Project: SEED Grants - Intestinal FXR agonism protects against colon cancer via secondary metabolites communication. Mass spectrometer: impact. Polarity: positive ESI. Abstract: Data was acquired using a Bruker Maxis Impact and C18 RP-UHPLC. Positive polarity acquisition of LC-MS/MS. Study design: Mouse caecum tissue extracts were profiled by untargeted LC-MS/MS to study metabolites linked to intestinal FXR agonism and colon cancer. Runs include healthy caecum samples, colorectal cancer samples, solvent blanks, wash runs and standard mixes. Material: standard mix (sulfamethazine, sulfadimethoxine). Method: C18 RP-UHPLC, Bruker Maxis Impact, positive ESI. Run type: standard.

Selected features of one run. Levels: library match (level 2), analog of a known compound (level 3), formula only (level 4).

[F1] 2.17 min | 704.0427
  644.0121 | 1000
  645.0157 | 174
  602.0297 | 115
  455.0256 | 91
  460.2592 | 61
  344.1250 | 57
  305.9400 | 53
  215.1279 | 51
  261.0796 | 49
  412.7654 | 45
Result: Formula only (level 4): C19H21ClF3N3O20, [M+H]+.

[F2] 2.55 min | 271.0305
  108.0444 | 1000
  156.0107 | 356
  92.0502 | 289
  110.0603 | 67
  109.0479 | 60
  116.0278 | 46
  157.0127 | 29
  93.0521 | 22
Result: Assigned ions: 156.0107 C6H6NO2S+, 108.0444 C6H6NO+, 92.0502 C6H6N+. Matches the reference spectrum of sulfamethizole. Formula C9H10N4O2S2, ion [M+H]+, structure Cc1nnc(NS(=O)(=O)c2ccc(N)cc2)s1. Class: Benzenoids / Benzene and substituted derivatives.

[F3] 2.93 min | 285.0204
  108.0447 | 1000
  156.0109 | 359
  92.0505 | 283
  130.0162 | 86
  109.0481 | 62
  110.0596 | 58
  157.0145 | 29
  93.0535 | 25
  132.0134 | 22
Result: C10H9ClN4O2S, seen as [M+H]+. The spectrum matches Sulfachloropyridazine, Nc1ccc(S(=O)(=O)Nc2ccc(Cl)nn2)cc1 (MSI level 2). Stereochemistry is not determined. Belongs to Benzenoids / Benzene and substituted derivatives.

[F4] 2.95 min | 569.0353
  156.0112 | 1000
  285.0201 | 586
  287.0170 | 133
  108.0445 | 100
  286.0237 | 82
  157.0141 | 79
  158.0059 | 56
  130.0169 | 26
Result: Ion formula C20H19Cl2N8O4S2+; adduct and structure open. Class: Benzene and substituted derivatives. Estimated probability 1.00.

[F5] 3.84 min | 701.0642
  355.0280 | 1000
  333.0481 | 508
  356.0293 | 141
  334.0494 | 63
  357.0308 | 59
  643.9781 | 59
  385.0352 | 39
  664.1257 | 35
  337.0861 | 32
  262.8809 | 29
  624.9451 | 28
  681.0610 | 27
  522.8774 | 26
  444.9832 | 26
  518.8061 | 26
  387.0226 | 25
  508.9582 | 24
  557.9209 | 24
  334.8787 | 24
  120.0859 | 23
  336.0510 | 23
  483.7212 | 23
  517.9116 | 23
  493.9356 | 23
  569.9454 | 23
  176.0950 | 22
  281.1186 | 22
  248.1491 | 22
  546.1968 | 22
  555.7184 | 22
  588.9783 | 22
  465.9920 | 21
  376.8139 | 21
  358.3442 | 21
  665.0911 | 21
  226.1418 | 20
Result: Precursor ion composition C24H28BrF2N2O15+; no structure assigned.
